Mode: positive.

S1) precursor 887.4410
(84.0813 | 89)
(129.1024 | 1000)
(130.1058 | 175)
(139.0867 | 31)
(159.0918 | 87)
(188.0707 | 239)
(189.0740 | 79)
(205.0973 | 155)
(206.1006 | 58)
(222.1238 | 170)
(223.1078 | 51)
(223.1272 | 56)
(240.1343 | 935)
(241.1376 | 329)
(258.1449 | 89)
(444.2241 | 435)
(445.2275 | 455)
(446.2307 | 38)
Ion formula C44H59N10O10+; adduct and structure open. Likely class: Carboxylic acids and derivatives. (p = 0.98). RT 518 s.
Candidates for C22H29N5O5 [2M+H]+, with the chance of each: NCCCCC(NC(=O)C1CCC(=O)N1)C(=O)NC(Cc1c[nH]c2ccccc12)C(=O)O, p=0.30; none of these, p=0.70

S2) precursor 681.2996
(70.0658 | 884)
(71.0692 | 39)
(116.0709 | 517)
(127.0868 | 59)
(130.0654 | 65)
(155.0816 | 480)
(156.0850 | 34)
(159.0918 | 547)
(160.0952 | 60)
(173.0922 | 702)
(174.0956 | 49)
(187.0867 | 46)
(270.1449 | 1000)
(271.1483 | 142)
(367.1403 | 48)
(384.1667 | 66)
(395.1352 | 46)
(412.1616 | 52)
C32H41N8O9+; most likely C32H40N8O9 as [M+H]+. No structure assigned. Likely class: Polypeptides. (p = 0.99). RT 684 s.
Candidates for C32H40N8O9 [M+H]+, with the chance of each: NC(=O)CC(NC(=O)C1CCC(=O)N1)C(=O)NC(Cc1c[nH]c2ccccc12)C(=O)N1CCCC1C(=O)NCC(=O)N1CCCC1C(=O)O (in silico), p=0.21; none of these, p=0.79

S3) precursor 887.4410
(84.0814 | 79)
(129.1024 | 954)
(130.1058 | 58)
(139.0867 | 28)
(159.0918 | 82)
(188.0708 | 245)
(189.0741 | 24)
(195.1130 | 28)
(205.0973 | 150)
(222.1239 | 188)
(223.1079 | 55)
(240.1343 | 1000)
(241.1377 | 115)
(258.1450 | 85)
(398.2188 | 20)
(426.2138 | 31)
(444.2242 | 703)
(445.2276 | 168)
Ion formula C44H59N10O10+; adduct and structure open. Likely class: Carboxylic acids and derivatives. (p = 0.98). RT 518 s.

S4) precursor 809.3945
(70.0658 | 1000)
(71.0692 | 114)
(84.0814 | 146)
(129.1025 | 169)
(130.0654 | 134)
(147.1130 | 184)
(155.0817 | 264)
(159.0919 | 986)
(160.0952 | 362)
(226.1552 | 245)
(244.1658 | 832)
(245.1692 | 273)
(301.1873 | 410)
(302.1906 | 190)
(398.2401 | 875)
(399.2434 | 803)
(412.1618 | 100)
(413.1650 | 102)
C38H53N10O10+; most likely C38H52N10O10 as [M+H]+. No structure assigned. Likely class: Peptidomimetics. (p = 0.95). RT 579 s.
Candidates for C38H52N10O10 [M+H]+, with the chance of each: NCCCCC(NC(=O)C1CCCN1C(=O)CNC(=O)C1CCCN1C(=O)C(Cc1c[nH]c2ccccc12)NC(=O)C(CC(N)=O)NC(=O)C1CCC(=O)N1)C(=O)O (in silico), p=0.13; none of these, p=0.87

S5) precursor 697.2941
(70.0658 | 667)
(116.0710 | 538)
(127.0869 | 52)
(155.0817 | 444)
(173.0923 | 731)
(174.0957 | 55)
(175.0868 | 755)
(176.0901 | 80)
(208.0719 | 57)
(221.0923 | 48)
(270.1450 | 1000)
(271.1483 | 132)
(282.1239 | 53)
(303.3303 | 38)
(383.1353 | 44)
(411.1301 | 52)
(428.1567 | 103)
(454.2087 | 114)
C32H41N8O10+; most likely C32H40N8O10 as [M+H]+. No structure assigned. Likely class: Polypeptides. (p = 0.95). RT 589 s.
Candidates for C32H40N8O10 [M+H]+, with the chance of each: NC(=O)CC(NC(=O)C1CCC(=O)N1)C(=O)NC(Cc1c[nH]c2ccc(O)cc12)C(=O)N1CCCC1C(=O)NCC(=O)N1CCCC1C(=O)O (in silico), p=0.10; none of these, p=0.90

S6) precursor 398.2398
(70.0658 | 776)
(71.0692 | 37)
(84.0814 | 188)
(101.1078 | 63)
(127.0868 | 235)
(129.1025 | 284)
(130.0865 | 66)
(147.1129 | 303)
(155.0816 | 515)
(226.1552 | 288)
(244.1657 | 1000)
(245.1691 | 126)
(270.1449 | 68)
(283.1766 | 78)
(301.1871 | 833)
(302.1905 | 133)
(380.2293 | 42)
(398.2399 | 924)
Level 3: related to the [M+H]+ ion of prolylprolyllysine, NCCCCC(NC(=O)C1CCCN1C(=O)C1CCCN1)C(=O)O, with +C2H3NO (+57.0215 Da). (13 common, 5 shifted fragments) Ion C18H32N5O5+, neutral C18H31N5O5. The link is tentative. RT 591 s.

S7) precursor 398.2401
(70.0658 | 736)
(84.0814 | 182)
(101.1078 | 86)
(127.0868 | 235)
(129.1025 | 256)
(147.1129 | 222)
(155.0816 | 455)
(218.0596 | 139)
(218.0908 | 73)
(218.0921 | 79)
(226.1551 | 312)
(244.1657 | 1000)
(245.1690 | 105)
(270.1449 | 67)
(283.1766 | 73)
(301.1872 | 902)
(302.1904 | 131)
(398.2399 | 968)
C18H32N5O5+; most likely C18H31N5O5 as [M+H]+. No structure assigned. Likely class: Polypeptides. (p = 0.99). RT 623 s.
Candidates for C18H31N5O5 [M+H]+, with the chance of each: NCCCCC(NC(=O)C1CCCN1C(=O)CNC(=O)C1CCCN1)C(=O)O (in silico), p=0.17; none of these, p=0.83

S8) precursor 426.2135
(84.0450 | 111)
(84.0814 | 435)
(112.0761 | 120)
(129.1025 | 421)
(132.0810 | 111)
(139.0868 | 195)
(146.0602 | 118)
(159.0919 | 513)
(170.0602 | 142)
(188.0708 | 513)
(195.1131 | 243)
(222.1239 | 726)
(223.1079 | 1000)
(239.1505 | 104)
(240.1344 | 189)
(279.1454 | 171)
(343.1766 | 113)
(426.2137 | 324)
Ion formula C22H28N5O4+; adduct and structure open. (p = 0.97). RT 516 s.

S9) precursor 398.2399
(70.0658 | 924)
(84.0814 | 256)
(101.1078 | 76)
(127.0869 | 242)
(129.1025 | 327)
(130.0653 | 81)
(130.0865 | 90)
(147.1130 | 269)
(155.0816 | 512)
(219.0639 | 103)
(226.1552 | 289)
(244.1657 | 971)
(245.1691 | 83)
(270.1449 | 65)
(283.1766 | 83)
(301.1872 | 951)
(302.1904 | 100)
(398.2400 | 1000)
Ion formula C18H32N5O5+; adduct and structure open. Likely class: Polypeptides. (p = 1.00). RT 577 s.

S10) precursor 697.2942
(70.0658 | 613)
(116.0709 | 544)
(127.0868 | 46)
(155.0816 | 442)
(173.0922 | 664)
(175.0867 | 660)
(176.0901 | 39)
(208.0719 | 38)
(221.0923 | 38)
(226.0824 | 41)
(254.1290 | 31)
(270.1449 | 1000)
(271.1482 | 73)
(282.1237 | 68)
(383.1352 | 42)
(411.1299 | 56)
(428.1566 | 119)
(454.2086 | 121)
C32H41N8O10+; most likely C32H40N8O10 as [M+H]+. No structure assigned. Likely class: Polypeptides. (p = 0.95). RT 594 s.
Candidates for C32H40N8O10 [M+H]+, with the chance of each: NC(=O)CC(NC(=O)C1CCC(=O)N1)C(=O)NC(Cc1c[nH]c2ccc(O)cc12)C(=O)N1CCCC1C(=O)NCC(=O)N1CCCC1C(=O)O (in silico), p=0.10; none of these, p=0.90

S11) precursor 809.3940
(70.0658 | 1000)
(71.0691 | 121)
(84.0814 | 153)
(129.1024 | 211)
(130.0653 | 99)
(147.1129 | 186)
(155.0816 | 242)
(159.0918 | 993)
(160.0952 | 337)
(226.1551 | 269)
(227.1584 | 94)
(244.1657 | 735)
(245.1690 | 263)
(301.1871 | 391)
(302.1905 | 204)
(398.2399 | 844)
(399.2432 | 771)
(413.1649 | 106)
C38H53N10O10+; most likely C38H52N10O10 as [M+H]+. No structure assigned. Likely class: Peptidomimetics. (p = 0.95). RT 612 s.
Candidates for C38H52N10O10 [M+H]+, with the chance of each: NCCCCC(NC(=O)C1CCCN1C(=O)CNC(=O)C1CCCN1C(=O)C(Cc1c[nH]c2ccccc12)NC(=O)C(CC(N)=O)NC(=O)C1CCC(=O)N1)C(=O)O (in silico), p=0.13; none of these, p=0.87

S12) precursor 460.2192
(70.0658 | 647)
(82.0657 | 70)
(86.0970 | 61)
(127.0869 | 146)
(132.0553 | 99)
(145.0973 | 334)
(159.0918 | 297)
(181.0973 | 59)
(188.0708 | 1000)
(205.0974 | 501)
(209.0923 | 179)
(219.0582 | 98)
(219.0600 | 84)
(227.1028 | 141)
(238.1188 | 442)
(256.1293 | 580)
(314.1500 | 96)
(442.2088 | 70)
C22H30N5O6+; most likely C22H29N5O6 as [M+H]+. No structure assigned. (p = 0.94). RT 503 s.

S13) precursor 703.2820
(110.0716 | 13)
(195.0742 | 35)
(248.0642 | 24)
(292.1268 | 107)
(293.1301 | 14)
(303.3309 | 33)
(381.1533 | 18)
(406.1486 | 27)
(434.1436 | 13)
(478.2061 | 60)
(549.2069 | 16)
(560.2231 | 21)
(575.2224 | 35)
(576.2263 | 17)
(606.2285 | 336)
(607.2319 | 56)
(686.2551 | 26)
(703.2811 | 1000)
C32H40N8NaO9+; most likely C32H40N8O9 as [M+Na]+. No structure assigned. Likely class: Polypeptides. (p = 0.98). RT 681 s.
Candidates for C32H40N8O9 [M+Na]+, with the chance of each: NC(=O)CC(NC(=O)C1CCC(=O)N1)C(=O)NC(Cc1c[nH]c2ccccc12)C(=O)N1CCCC1C(=O)NCC(=O)N1CCCC1C(=O)O (in silico), p=0.21; none of these, p=0.79

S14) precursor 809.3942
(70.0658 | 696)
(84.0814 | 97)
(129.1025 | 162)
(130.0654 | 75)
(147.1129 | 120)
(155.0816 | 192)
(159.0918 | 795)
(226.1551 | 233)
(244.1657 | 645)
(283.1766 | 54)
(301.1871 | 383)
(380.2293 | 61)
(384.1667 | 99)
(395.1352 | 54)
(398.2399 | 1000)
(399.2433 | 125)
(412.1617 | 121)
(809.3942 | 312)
C38H53N10O10+; most likely C38H52N10O10 as [M+H]+. No structure assigned. Likely class: Peptidomimetics. (p = 0.95). RT 598 s.
Candidates for C38H52N10O10 [M+H]+, with the chance of each: NCCCCC(NC(=O)C1CCCN1C(=O)CNC(=O)C1CCCN1C(=O)C(Cc1c[nH]c2ccccc12)NC(=O)C(CC(N)=O)NC(=O)C1CCC(=O)N1)C(=O)O (in silico), p=0.13; none of these, p=0.87

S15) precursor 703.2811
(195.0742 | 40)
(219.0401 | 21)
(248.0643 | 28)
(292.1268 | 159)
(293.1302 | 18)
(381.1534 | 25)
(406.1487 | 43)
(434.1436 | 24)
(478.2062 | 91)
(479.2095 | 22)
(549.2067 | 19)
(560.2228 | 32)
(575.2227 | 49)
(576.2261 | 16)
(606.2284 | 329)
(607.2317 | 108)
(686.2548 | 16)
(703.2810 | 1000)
C32H40N8NaO9+; most likely C32H40N8O9 as [M+Na]+. No structure assigned. Likely class: Polypeptides. (p = 0.98). RT 687 s.
Candidates for C32H40N8O9 [M+Na]+, with the chance of each: NC(=O)CC(NC(=O)C1CCC(=O)N1)C(=O)NC(Cc1c[nH]c2ccccc12)C(=O)N1CCCC1C(=O)NCC(=O)N1CCCC1C(=O)O (in silico), p=0.21; none of these, p=0.79

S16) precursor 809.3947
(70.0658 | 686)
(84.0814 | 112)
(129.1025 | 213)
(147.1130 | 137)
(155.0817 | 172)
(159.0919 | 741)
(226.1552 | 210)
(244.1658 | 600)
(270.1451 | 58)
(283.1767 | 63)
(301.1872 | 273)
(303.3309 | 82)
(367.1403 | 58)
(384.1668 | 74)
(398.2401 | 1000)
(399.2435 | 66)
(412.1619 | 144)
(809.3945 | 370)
C38H53N10O10+; most likely C38H52N10O10 as [M+H]+. No structure assigned. Likely class: Peptidomimetics. (p = 0.95). RT 565 s.
Candidates for C38H52N10O10 [M+H]+, with the chance of each: NCCCCC(NC(=O)C1CCCN1C(=O)CNC(=O)C1CCCN1C(=O)C(Cc1c[nH]c2ccccc12)NC(=O)C(CC(N)=O)NC(=O)C1CCC(=O)N1)C(=O)O (in silico), p=0.13; none of these, p=0.87

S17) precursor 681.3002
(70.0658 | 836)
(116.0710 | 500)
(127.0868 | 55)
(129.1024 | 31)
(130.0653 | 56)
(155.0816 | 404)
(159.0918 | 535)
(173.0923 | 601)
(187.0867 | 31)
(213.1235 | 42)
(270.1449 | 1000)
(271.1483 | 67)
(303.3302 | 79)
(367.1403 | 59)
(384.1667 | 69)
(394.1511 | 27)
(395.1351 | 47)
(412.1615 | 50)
C32H41N8O9+; most likely C32H40N8O9 as [M+H]+. No structure assigned. Likely class: Polypeptides. (p = 0.99). RT 676 s.
Candidates for C32H40N8O9 [M+H]+, with the chance of each: NC(=O)CC(NC(=O)C1CCC(=O)N1)C(=O)NC(Cc1c[nH]c2ccccc12)C(=O)N1CCCC1C(=O)NCC(=O)N1CCCC1C(=O)O (in silico), p=0.21; none of these, p=0.79

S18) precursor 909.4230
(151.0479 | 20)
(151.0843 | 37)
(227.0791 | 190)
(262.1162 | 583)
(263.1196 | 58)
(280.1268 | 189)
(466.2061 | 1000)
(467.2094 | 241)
Ion formula C44H58N10NaO10+; adduct and structure open. Likely class: Carboxylic acids and derivatives. (p = 0.96). RT 523 s.

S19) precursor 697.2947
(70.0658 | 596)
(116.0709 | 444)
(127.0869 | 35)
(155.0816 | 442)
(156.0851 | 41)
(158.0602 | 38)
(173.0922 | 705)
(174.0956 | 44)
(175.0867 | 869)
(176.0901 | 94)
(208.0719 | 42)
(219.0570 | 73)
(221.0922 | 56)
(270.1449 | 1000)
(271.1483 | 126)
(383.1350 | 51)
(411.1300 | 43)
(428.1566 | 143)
C32H41N8O10+; most likely C32H40N8O10 as [M+H]+. No structure assigned. Likely class: Polypeptides. (p = 0.95). RT 544 s.
Candidates for C32H40N8O10 [M+H]+, with the chance of each: NC(=O)CC(NC(=O)C1CCC(=O)N1)C(=O)NC(Cc1c[nH]c2ccc(O)cc12)C(=O)N1CCCC1C(=O)NCC(=O)N1CCCC1C(=O)O (in silico), p=0.10; none of these, p=0.90

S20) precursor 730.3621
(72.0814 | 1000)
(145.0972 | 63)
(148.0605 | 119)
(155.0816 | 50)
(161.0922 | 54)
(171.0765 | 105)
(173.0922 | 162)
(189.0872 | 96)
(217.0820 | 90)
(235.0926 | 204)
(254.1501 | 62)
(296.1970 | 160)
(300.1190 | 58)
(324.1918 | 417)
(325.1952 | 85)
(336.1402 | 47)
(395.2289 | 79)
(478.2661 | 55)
C31H52N7O13+; most likely C31H51N7O13 as [M+H]+. No structure assigned. Likely class: Polypeptides. (p = 0.94). RT 537 s.

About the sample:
Sample origin: Vipera
Acquired on: Q Exactive HF
Preparation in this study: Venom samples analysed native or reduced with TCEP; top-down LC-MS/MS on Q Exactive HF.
Treatment: native (not reduced)
Material: venom
Dataset: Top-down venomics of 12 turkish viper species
Keywords: Venom, Top-down proteomics, Top-down venomics
Repository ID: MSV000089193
